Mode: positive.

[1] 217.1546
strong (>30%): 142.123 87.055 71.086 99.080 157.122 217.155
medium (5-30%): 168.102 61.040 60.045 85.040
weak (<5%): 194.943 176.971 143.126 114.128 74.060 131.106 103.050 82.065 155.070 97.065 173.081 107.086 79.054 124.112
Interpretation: Peaks explained: 142.123 C8H16NO+, 87.055 C3H7N2O+, 71.086 C5H11+. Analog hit: prima-1 | O=C1C2CCN(CC2)C1(CO)CO | [M+NH4]+ | delta +14.0157 | +CH2. Likely C10H17NO3, observed as [M+NH4]+. The link is tentative. tR 246 s.

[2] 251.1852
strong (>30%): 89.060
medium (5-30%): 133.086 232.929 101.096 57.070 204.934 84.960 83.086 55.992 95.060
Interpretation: Assigned ions: 133.086 C6H13O3+, 89.060 C4H9O2+. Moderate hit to Tetraethyleneglycol monobutyl ether, O(CCO)CCOCCOCCOCCCC; C12H26O5 as [M+H]+. The formula is firmer than the structure. tR 283 s.

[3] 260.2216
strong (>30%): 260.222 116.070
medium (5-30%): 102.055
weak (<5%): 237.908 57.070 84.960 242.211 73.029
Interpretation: Assigned ions: 116.070 C5H10NO2+, 102.055 C4H8NO2+. Ion C14H30NO3+, likely [M+H]+ of C14H29NO3; structure open. tR 320 s.

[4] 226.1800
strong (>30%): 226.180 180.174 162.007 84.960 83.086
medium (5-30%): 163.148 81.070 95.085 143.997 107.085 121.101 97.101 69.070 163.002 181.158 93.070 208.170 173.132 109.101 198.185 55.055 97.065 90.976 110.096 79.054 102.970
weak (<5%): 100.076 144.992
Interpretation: Assigned ions: 180.174 C12H22N+, 163.148 C12H19+, 83.086 C6H11+. The ion is C13H24NO2+. tR 328 s.

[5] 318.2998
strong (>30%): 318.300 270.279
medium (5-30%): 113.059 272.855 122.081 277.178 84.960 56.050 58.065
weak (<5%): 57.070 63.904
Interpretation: The ion is C18H40NO3+. tR 380 s.
Ranked candidates for C18H40NO3 [M]+: 0.15 CCCCCCCCCCCCCC[N+](O)(CCO)CCO (in silico); 0.05 CCCCCCCCCCCCCC[N+](CO)(CO)CCO (in silico); 0.80 not listed

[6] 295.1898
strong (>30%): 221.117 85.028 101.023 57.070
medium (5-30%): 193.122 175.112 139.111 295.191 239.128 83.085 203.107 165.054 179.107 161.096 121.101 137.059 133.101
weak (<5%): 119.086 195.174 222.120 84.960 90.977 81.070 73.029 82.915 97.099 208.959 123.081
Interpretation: Peaks explained: 221.117 C13H17O3+, 101.023 C4H5O3+, 85.028 C4H5O2+. Ion C17H27O4+, likely [M+H]+ of C17H26O4; structure open. tR 390 s.

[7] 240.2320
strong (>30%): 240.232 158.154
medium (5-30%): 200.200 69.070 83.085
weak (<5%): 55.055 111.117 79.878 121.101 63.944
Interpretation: Assigned ions: 200.200 C12H26NO+, 158.154 C9H20NO+, 83.085 C6H11+, 69.070 C5H9+. The ion is C15H30NO+. tR 438 s.

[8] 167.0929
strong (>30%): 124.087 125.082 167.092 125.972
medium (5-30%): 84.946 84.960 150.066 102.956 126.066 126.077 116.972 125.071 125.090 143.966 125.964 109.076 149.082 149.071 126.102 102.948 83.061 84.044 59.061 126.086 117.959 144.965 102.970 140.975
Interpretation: Peaks explained: 150.066 C7H8N3O+, 125.082 C5H9N4+, 124.087 C6H10N3+. Ion C7H11N4O+, likely [M+H]+ of C7H10N4O; structure open. Likely class: Organonitrogen compounds. tR 539 s.
Ranked candidates for C7H10N4O [M+H]+: 0.16 N-(2-amino-6-methylpyrimidin-4-yl)acetamide, CC(=O)Nc1cc(C)nc(N)n1; 0.04 CC(=O)Nc1nc(C)nc(C)n1 (in silico); 0.80 not listed

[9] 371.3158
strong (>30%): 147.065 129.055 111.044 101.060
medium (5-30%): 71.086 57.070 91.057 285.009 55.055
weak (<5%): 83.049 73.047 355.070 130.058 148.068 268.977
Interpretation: Peaks explained: 147.065 C6H11O4+, 129.055 C6H9O3+, 111.044 C6H7O2+. Putatively Di(2-ethylhexyl) adipate (C22H42O4, [M+H]+): CCCCC(CC)COC(=O)CCCCC(=O)OCC(CC)CCCC. (Lipids and lipid-like molecules / Fatty Acyls). tR 559 s.

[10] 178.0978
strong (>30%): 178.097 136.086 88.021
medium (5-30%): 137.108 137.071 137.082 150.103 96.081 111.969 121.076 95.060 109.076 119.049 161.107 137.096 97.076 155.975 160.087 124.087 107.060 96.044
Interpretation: The ion is C9H12N3O+. tR 595 s.

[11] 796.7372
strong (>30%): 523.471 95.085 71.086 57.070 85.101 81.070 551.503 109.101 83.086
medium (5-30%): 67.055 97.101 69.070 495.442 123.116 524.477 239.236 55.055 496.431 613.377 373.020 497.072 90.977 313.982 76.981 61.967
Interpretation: Assigned ions: 523.471 C33H63O4+, 95.085 C7H11+, 85.101 C6H13+, 81.070 C6H9+, 71.086 C5H11+, 57.070 C4H9+. Lipid: TG 46:0 (C49H94O6, [M+NH4]+). tR 672 s.

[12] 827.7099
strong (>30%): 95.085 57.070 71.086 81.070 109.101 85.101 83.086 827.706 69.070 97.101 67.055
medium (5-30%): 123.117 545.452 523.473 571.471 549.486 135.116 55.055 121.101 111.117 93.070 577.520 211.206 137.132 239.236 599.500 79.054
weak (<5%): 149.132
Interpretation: Fragment formulas: 95.085 C7H11+, 81.070 C6H9+, 71.086 C5H11+, 57.070 C4H9+. Ion C51H96NaO6+, likely [M+Na]+ of C51H96O6; structure open. tR 681 s.

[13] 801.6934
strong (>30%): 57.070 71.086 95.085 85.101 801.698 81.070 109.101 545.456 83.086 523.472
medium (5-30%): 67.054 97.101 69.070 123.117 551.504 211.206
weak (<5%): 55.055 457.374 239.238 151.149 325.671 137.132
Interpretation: Main product ions: 71.086 C5H11+, 57.070 C4H9+. Ion formula probably C49H94NaO6+. tR 681 s.

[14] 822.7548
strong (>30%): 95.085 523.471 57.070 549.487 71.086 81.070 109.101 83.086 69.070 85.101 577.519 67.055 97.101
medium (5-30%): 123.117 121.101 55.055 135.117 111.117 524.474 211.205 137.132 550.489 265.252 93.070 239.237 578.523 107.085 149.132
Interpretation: Peaks explained: 523.471 C33H63O4+, 95.085 C7H11+. [M+NH4]+ of TG 48:1, C51H96O6 (rule-based lipid annotation). tR 687 s.

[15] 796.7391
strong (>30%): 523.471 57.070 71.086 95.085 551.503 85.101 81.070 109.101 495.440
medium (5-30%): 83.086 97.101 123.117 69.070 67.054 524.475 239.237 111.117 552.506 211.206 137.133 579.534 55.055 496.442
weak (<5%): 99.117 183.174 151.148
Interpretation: Peaks explained: 523.471 C33H63O4+, 95.085 C7H11+, 71.086 C5H11+, 57.070 C4H9+. [M+NH4]+ of TG 46:0, C49H94O6 (rule-based lipid annotation). tR 702 s.

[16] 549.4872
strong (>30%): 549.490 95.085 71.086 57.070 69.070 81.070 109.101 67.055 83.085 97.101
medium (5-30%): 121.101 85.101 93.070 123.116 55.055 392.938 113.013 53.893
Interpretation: Peaks explained: 95.085 C7H11+, 71.086 C5H11+, 57.070 C4H9+. Ion C35H65O4+, likely [M+H-H2O]+ of C35H66O5; structure open. Likely class: Glycerolipids. tR 703 s.

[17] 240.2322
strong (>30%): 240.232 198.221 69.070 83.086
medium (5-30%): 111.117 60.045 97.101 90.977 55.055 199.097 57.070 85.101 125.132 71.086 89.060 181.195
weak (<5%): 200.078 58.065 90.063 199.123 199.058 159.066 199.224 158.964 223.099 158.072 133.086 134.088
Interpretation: Main product ions: 198.221 C13H28N+, 111.117 C8H15+, 83.086 C6H11+, 69.070 C5H9+. The ion is C15H30NO+. tR 709 s.

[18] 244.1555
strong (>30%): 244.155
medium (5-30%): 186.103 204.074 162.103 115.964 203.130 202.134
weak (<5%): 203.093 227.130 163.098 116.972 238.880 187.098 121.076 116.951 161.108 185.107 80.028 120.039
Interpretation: The ion is C13H18N5+. This ion alone may not settle the call. tR 711 s.

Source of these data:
Source given for the study: food fermentation metagenome
Instrument: Q Exactive
Preparation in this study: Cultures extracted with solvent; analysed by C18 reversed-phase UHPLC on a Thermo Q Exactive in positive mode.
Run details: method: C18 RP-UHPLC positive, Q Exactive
Data set: cheese cultures - Jan 2018
MassIVE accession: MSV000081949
